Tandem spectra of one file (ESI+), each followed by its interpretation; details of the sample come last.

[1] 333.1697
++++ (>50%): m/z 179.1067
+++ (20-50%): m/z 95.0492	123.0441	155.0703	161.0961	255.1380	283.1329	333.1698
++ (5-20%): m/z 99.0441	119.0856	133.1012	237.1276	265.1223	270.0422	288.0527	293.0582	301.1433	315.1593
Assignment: Ion formula C19H25O5+; adduct and structure open. Estimated probability 0.99. Elutes at 289 s.
Fragment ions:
333.1698 = C19H25O5+ (precursor)
315.1593 = C19H23O4+ loss of H2O
301.1433 = C18H21O4+ loss of CH4O
283.1329 = C18H19O3+ loss of CH6O2
265.1223 = C18H17O2+ loss of CH8O3
255.1380 = C17H19O2+ loss of C2H6O3
237.1276 = C17H17O+ loss of C2H8O4
179.1067 = C11H15O2+
161.0961 = C11H13O+
155.0703 = C8H11O3+
133.1012 = C10H13+
123.0441 = C7H7O2+
119.0856 = C9H11+
99.0441 = C5H7O2+
95.0492 = C6H7O+

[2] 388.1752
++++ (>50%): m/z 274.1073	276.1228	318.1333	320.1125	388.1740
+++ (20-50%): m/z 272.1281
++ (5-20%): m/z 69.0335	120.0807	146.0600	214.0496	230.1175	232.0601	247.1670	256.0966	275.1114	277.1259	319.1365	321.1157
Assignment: Ion formula C21H26NO6+; adduct and structure open. Estimated probability 0.96. Elutes at 308 s.
Fragment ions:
388.1740 = C21H26NO6+ (precursor)
320.1125 = C16H18NO6+ loss of C5H8
318.1333 = C17H20NO5+ loss of C4H6O
276.1228 = C15H18NO4+
274.1073 = C15H16NO4+
272.1281 = C16H18NO3+
256.0966 = C15H14NO3+
232.0601 = C12H10NO4+
230.1175 = C14H16NO2+
214.0496 = C12H8NO3+
146.0600 = C9H8NO+
120.0807 = C8H10N+
69.0335 = C4H5O+

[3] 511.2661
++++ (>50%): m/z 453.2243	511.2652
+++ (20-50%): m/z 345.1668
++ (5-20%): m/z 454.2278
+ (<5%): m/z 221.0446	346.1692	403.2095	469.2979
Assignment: Ion C28H40NaO7+, likely [M+Na]+ of C28H40O7; structure open. Estimated probability 0.94. Elutes at 314 s.
Fragment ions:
511.2652 = C28H40NaO7+ (precursor)
453.2243 = C25H34NaO6+ loss of C3H6O
403.2095 = C21H32NaO6+
345.1668 = C18H26NaO5+
221.0446 = C11H9O5+

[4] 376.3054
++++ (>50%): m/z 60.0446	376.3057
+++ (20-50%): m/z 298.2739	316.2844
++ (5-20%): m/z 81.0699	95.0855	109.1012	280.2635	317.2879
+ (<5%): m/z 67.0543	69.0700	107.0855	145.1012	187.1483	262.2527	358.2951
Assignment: Ion formula C20H42NO5+; adduct and structure open. Estimated probability 1.00. Elutes at 318 s.
Fragment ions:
376.3057 = C20H42NO5+ (precursor)
358.2951 = C20H40NO4+ loss of H2O
316.2844 = C18H38NO3+ loss of C2H4O2
298.2739 = C18H36NO2+ loss of C2H6O3
280.2635 = C18H34NO+ loss of C2H8O4
262.2527 = C18H32N+
187.1483 = C14H19+
145.1012 = C11H13+
109.1012 = C8H13+
107.0855 = C8H11+
95.0855 = C7H11+
81.0699 = C6H9+
69.0700 = C5H9+
67.0543 = C5H7+
60.0446 = C2H6NO+

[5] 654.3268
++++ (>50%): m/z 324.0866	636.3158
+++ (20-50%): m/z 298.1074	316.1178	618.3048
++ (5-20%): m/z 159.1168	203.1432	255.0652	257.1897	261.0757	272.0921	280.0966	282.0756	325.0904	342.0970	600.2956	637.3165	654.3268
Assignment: Ion C36H48NO10+, likely [M+H]+ of C36H47NO10; structure open. Class: Naphthalenes. Estimated probability 0.96. Elutes at 324 s.
Fragment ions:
654.3268 = C36H48NO10+ (precursor)
636.3158 = C36H46NO9+ loss of H2O
618.3048 = C36H44NO8+ loss of 2 H2O
600.2956 = C36H42NO7+ loss of 3 H2O
342.0970 = C18H16NO6+
324.0866 = C18H14NO5+
316.1178 = C17H18NO5+
298.1074 = C17H16NO4+
282.0756 = C16H12NO4+
280.0966 = C17H14NO3+
272.0921 = C15H14NO4+
261.0757 = C14H13O5+
257.1897 = C18H25O+
255.0652 = C15H11O4+
203.1432 = C14H19O+
159.1168 = C12H15+

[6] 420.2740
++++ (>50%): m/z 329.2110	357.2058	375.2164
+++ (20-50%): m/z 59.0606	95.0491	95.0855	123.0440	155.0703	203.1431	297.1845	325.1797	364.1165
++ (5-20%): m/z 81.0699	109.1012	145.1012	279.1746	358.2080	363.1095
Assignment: Ion C24H38NO5+, likely [M+NH4]+ of C24H34O5; structure open. Estimated probability 0.91. Elutes at 334 s.
Fragment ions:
375.2164 = C22H31O5+ loss of C2H7N
357.2058 = C22H29O4+ loss of C2H9NO
329.2110 = C21H29O3+ loss of C3H9NO2
325.1797 = C21H25O3+ loss of C3H13NO2
203.1431 = C14H19O+
155.0703 = C8H11O3+
145.1012 = C11H13+
123.0440 = C7H7O2+
109.1012 = C8H13+
95.0855 = C7H11+
95.0491 = C6H7O+
81.0699 = C6H9+

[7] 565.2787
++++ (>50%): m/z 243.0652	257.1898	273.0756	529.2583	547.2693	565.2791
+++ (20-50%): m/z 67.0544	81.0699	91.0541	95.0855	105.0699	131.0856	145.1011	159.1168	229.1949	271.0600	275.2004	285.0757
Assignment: Ion formula probably C33H41O8+. Estimated probability 0.81. Elutes at 434 s.
Fragment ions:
565.2791 = C33H41O8+ (precursor)
547.2693 = C33H39O7+ loss of H2O
529.2583 = C33H37O6+ loss of 2 H2O
285.0757 = C16H13O5+
275.2004 = C18H27O2+
273.0756 = C15H13O5+
271.0600 = C15H11O5+
257.1898 = C18H25O+
243.0652 = C14H11O4+
229.1949 = C17H25+
159.1168 = C12H15+
145.1011 = C11H13+
131.0856 = C10H11+
105.0699 = C8H9+
95.0855 = C7H11+
91.0541 = C7H7+
81.0699 = C6H9+
67.0544 = C5H7+

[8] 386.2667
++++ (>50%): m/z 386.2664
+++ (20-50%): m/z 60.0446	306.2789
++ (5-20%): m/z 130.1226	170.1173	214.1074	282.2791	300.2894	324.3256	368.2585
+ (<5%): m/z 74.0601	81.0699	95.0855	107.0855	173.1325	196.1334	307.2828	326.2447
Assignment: Ion formula C22H37NNaO3+; adduct and structure open. Another ion of the same compound would help confirm this. Estimated probability 0.96. Elutes at 444 s.
Fragment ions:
386.2664 = C22H37NNaO3+ (precursor)
326.2447 = C20H33NNaO+ loss of C2H4O2
306.2789 = C20H36NO+ loss of C2HNaO2
282.2791 = C18H36NO+
196.1334 = C11H18NO2+
173.1325 = C13H17+
170.1173 = C9H16NO2+
130.1226 = C7H16NO+
107.0855 = C8H11+
95.0855 = C7H11+
81.0699 = C6H9+
74.0601 = C3H8NO+
60.0446 = C2H6NO+

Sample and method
Organism or sample type: Alternaria
MS platform: Q Exactive
Study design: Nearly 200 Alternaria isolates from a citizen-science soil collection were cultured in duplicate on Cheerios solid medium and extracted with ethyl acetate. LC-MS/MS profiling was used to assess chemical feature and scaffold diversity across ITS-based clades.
Material: fungal culture extract
Extract: ethyl acetate
Method: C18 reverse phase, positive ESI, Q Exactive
Time: 3 weeks
Dataset: Chemical and Genetic Fungal Diversity
Accession: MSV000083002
